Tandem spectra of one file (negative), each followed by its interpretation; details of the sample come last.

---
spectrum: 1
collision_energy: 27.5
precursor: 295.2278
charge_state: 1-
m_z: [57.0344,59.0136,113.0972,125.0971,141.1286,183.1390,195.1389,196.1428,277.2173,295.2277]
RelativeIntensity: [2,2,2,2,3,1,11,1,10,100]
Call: Composition C18H31O3-; not identified further. Class: Fatty Acyls. Confidence 1.00.
Annotated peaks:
57.0344 C3H5O-
59.0136 C2H3O2-
113.0972 C7H13O-
125.0971 C8H13O-
141.1286 C9H17O-
183.1390 C11H19O2-
195.1389 C12H19O2-
277.2173 C18H29O2- (loss of H2O)
295.2277 C18H31O3- precursor

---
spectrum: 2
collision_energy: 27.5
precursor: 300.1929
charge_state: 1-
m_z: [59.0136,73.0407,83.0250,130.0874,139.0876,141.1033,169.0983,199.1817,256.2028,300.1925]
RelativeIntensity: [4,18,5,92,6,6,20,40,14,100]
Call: Composition C14H26N3O4-; not identified further. Confidence 1.00.
Annotated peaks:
59.0136 C2H3O2-
73.0407 C2H5N2O-
83.0250 C3H3N2O-
130.0874 C6H12NO2-
139.0876 C7H11N2O-
141.1033 C7H13N2O-
169.0983 C8H13N2O2-
199.1817 C11H23N2O-
256.2028 C13H26N3O2- (loss of CO2)
300.1925 C14H26N3O4- precursor

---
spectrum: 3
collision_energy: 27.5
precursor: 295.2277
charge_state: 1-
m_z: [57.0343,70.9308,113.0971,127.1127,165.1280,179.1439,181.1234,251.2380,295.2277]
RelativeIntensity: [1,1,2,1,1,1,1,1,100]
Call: Composition C18H31O3-; not identified further. Class: Fatty Acyls. Confidence 1.00.
Annotated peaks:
57.0343 C3H5O-
113.0971 C7H13O-
127.1127 C8H15O-
165.1280 C11H17O-
179.1439 C12H19O-
181.1234 C11H17O2-
251.2380 C17H31O- (loss of CO2)
295.2277 C18H31O3- precursor

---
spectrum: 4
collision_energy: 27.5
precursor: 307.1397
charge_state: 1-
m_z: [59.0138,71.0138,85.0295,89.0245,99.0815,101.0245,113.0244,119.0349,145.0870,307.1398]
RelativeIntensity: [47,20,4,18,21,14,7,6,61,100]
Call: Likely formula C13H24O8 ([M-H]-, ion C13H23O8-). Class: Fatty Acyls. Confidence 0.99.
Annotated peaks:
59.0138 C2H3O2-
71.0138 C3H3O2-
85.0295 C4H5O2-
89.0245 C3H5O3-
99.0815 C6H11O-
101.0245 C4H5O3-
113.0244 C5H5O3-
119.0349 C4H7O4-
145.0870 C7H13O3-
307.1398 C13H23O8- precursor

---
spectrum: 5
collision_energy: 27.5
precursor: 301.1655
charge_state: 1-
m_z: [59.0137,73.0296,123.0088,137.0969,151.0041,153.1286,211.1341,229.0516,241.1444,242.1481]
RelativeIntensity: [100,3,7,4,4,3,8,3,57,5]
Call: Composition C15H25O6-; not identified further. Confidence 1.00.
Annotated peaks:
59.0137 C2H3O2-
137.0969 C9H13O-
211.1341 C12H19O3- (loss of C3H6O3)
241.1444 C13H21O4- (loss of C2H4O2)

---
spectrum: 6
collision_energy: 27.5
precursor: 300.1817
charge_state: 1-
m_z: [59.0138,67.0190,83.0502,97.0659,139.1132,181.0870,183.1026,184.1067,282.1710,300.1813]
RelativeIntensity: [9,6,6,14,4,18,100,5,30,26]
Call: Likely formula C15H27NO5 ([M-H]-, ion C15H26NO5-). Confidence 0.95.
Candidates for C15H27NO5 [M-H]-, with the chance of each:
C[N+](C)(C)CC(O)(CC(=O)[O-])C(=O)C=CCCCCCO: 41%
CCC=CCC(O)CC(=O)C(O)(CC(=O)[O-])C[N+](C)(C)C: 8%
CCCCCC=CC(=O)C(O)(CC(=O)[O-])C(O)[N+](C)(C)C: 6%
none of these: 45%
Annotated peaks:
59.0138 C2H3O2-
67.0190 C4H3O-
83.0502 C5H7O-
97.0659 C6H9O-
139.1132 C9H15O-
181.0870 C10H13O3-
183.1026 C10H15O3-
282.1710 C15H24NO4- (loss of H2O)
300.1813 C15H26NO5- precursor

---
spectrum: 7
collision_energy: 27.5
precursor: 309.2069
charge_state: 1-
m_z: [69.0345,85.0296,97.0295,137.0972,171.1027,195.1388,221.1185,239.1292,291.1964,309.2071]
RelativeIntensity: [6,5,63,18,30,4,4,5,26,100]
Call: Composition C18H29O4-; not identified further. Confidence 1.00.
Annotated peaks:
69.0345 C4H5O-
85.0296 C4H5O2-
97.0295 C5H5O2-
137.0972 C9H13O-
171.1027 C9H15O3-
195.1388 C12H19O2-
221.1185 C13H17O3- (loss of C5H12O)
239.1292 C13H19O4- (loss of C5H10)
291.1964 C18H27O3- (loss of H2O)
309.2071 C18H29O4- precursor

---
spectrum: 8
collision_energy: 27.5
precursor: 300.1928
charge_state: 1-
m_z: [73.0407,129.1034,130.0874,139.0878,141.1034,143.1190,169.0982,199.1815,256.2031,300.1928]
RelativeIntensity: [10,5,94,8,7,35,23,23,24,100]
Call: Likely formula C14H27N3O4 ([M-H]-, ion C14H26N3O4-). Confidence 0.98.
Annotated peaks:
73.0407 C2H5N2O-
129.1034 C6H13N2O-
130.0874 C6H12NO2-
139.0878 C7H11N2O-
141.1034 C7H13N2O-
143.1190 C7H15N2O-
169.0982 C8H13N2O2-
199.1815 C11H23N2O-
256.2031 C13H26N3O2- (loss of CO2)
300.1928 C14H26N3O4- precursor

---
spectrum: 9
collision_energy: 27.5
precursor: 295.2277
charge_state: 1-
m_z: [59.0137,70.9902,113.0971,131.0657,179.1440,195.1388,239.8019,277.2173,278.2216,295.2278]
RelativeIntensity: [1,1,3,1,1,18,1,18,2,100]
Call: Composition C18H31O3-; not identified further. Class: Fatty Acyls. Confidence 1.00.
Annotated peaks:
59.0137 C2H3O2-
113.0971 C7H13O-
179.1440 C12H19O-
195.1388 C12H19O2-
277.2173 C18H29O2- (loss of H2O)
295.2278 C18H31O3- precursor

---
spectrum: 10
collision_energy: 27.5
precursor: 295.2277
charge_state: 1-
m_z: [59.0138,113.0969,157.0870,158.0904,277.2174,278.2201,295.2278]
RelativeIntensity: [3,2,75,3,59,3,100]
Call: Composition C18H31O3-; not identified further. Class: Fatty Acyls. Confidence 1.00.
Annotated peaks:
157.0870 C8H13O3-
277.2174 C18H29O2- (loss of H2O)
295.2278 C18H31O3- precursor

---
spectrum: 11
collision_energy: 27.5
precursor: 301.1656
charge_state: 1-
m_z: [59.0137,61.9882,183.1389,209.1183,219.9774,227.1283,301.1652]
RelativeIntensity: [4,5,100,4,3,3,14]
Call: Likely formula C15H26O6 ([M-H]-, ion C15H25O6-). Confidence 0.98.
Annotated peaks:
183.1389 C11H19O2-
301.1652 C15H25O6- precursor

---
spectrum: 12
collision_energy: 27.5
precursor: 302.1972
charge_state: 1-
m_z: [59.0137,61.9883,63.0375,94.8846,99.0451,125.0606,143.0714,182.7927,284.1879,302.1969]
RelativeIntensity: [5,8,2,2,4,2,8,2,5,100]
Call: Composition C15H28NO5-; not identified further. Confidence 0.96.
Annotated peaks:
59.0137 C2H3O2-
99.0451 C5H7O2-
125.0606 C7H9O2-
143.0714 C7H11O3-
284.1879 C15H26NO4- (loss of H2O)
302.1969 C15H28NO5- precursor

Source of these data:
Study organism: Pinellia ternata
MS platform: Q Exactive
Dataset: Reference metabolome of Pinellia ternata, several tissues, redundant spectra removed
